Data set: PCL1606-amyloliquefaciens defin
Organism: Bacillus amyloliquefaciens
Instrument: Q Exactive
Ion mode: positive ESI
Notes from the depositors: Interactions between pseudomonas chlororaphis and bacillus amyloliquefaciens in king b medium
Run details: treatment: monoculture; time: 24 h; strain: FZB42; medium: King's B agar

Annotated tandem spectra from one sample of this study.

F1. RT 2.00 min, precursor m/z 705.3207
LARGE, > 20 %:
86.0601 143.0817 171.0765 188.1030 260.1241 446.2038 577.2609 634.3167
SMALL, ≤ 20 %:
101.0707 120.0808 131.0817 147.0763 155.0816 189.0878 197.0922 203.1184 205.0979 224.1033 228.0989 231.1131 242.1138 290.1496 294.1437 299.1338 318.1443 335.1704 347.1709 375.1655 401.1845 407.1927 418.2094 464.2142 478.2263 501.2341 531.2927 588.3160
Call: Ion C31H45N8O11+, likely [M+H]+ of C31H44N8O11; structure open. (p = 0.91).
Annotated peaks: 577.2609 C26H37N6O9+ | 418.2094 C20H28N5O5+ | 318.1443 C16H20N3O4+ | 290.1496 C15H20N3O3+ | 260.1241 C10H18N3O5+ | 242.1138 C10H16N3O4+ | 231.1131 C13H15N2O2+ | 188.1030 C7H14N3O3+ | 171.0765 C7H11N2O3+ | 155.0816 C7H11N2O2+ | 147.0763 C5H11N2O3+ | 143.0817 C6H11N2O2+ | 120.0808 C8H10N+ | 86.0601 C4H8NO+

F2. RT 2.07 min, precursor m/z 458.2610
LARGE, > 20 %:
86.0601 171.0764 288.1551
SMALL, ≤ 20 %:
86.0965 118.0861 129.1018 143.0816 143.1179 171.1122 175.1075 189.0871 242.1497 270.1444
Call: Ion C20H36N5O7+, likely [M+H]+ of C20H35N5O7; structure open. Class: Carboxylic acids and derivatives. (p = 1.00).
Annotated peaks: 288.1551 C12H22N3O5+ | 175.1075 C7H15N2O3+ | 171.0764 C7H11N2O3+ | 143.1179 C7H15N2O+ | 143.0816 C6H11N2O2+ | 86.0965 C5H12N+ | 86.0601 C4H8NO+

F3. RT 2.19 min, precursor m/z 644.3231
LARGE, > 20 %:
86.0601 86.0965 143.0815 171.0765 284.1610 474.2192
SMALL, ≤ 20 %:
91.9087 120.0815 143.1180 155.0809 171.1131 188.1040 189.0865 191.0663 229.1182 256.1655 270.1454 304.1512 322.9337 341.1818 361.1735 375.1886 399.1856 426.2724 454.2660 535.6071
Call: Ion C27H46N7O11+, likely [M+H]+ of C27H45N7O11; structure open. (p = 0.98).
Annotated peaks: 474.2192 C19H32N5O9+ | 399.1856 C16H31O11+ | 375.1886 C15H27N4O7+ | 256.1655 C12H22N3O3+ | 191.0663 C6H11N2O5+ | 171.1131 C8H15N2O2+ | 171.0765 C7H11N2O3+ | 143.1180 C7H15N2O+ | 143.0815 C6H11N2O2+ | 86.0965 C5H12N+ | 86.0601 C4H8NO+

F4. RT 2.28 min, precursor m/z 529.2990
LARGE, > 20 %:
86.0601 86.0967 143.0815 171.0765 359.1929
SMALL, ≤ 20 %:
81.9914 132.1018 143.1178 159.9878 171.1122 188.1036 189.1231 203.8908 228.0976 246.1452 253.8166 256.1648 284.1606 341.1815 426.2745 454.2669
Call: Ion C23H41N6O8+, likely [M+H]+ of C23H40N6O8; structure open. (p = 0.98).
Annotated peaks: 454.2669 C21H36N5O6+ loss of C2H5NO2 | 359.1929 C15H27N4O6+ | 284.1606 C13H22N3O4+ | 256.1648 C12H22N3O3+ | 228.0976 C9H14N3O4+ | 189.1231 C8H17N2O3+ | 188.1036 C7H14N3O3+ | 171.1122 C8H15N2O2+ | 171.0765 C7H11N2O3+ | 143.1178 C7H15N2O+ | 143.0815 C6H11N2O2+ | 132.1018 C6H14NO2+ | 86.0967 C5H12N+ | 86.0601 C4H8NO+

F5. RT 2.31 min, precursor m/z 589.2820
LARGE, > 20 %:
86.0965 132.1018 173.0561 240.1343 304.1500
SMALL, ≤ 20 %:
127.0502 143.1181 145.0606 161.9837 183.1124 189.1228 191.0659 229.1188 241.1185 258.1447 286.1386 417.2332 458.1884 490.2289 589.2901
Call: Ion C24H41N6O11+, likely [M+H]+ of C24H40N6O11; structure open. (p = 0.97).
Annotated peaks: 304.1500 C12H22N3O6+ | 258.1447 C11H20N3O4+ | 240.1343 C11H18N3O3+ | 189.1228 C8H17N2O3+ | 145.0606 C5H9N2O3+ | 143.1181 C7H15N2O+ | 132.1018 C6H14NO2+ | 127.0502 C5H7N2O2+ | 86.0965 C5H12N+

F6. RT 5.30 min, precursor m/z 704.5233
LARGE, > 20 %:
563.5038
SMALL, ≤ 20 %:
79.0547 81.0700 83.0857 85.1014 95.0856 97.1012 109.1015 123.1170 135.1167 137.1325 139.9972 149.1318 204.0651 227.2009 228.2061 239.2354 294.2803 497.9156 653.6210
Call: Lipid: PE 33:1 (C38H74NO8P, [M+H]+).
Annotated peaks: 563.5038 C36H67O4+ | 109.1015 C8H13+ | 95.0856 C7H11+ | 85.1014 C6H13+ | 83.0857 C6H11+ | 81.0700 C6H9+

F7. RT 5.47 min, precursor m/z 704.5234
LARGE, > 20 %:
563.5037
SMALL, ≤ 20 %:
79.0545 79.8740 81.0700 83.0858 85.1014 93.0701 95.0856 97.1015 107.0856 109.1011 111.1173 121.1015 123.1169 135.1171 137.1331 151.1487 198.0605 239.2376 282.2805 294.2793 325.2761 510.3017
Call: phosphatidylethanolamine; PE 33:1; C38H74NO8P; [M+H]+.
Annotated peaks: 563.5037 C36H67O4+ | 294.2793 C19H36NO+ | 239.2376 C16H31O+ | 135.1171 C10H15+ | 123.1169 C9H15+ | 121.1015 C9H13+ | 109.1011 C8H13+ | 97.1015 C7H13+ | 95.0856 C7H11+ | 85.1014 C6H13+ | 83.0858 C6H11+ | 81.0700 C6H9+

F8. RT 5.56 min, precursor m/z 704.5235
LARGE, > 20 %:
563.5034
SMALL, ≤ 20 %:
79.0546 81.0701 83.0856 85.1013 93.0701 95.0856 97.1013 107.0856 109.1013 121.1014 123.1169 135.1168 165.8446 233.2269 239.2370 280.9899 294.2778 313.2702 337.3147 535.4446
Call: phosphatidylethanolamine; PE 33:1; C38H74NO8P; [M+H]+.
Annotated peaks: 563.5034 C36H67O4+ | 109.1013 C8H13+ | 97.1013 C7H13+ | 95.0856 C7H11+ | 93.0701 C7H9+ | 85.1013 C6H13+ | 83.0856 C6H11+ | 81.0701 C6H9+

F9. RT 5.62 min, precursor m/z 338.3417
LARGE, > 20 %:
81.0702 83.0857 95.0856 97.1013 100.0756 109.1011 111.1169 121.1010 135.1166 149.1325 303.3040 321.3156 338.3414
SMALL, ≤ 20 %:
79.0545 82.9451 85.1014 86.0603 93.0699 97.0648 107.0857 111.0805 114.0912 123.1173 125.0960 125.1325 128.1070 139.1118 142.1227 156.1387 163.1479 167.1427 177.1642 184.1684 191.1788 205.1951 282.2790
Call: The ion is C22H44NO+. Class: Fatty Acyls. (p = 1.00).
Annotated peaks: 338.3414 C22H44NO+ (precursor) | 321.3156 C22H41O+ loss of NH3 | 303.3040 C22H39+ loss of H2O + NH3 | 282.2790 C18H36NO+ loss of C4H8 | 177.1642 C13H21+ | 167.1427 C11H19O+ | 163.1479 C12H19+ | 156.1387 C9H18NO+ | 149.1325 C11H17+ | 142.1227 C8H16NO+ | 139.1118 C9H15O+ | 135.1166 C10H15+ | 128.1070 C7H14NO+ | 125.1325 C9H17+ | 125.0960 C8H13O+ | 123.1173 C9H15+ | 121.1010 C9H13+ | 114.0912 C6H12NO+ | 111.1169 C8H15+ | 111.0805 C7H11O+ | 109.1011 C8H13+ | 107.0857 C8H11+ | 100.0756 C5H10NO+ | 97.1013 C7H13+ | 97.0648 C6H9O+ | 95.0856 C7H11+ | 93.0699 C7H9+ | 86.0603 C4H8NO+ | 85.1014 C6H13+ | 83.0857 C6H11+ | 81.0702 C6H9+ | 79.0545 C6H7+
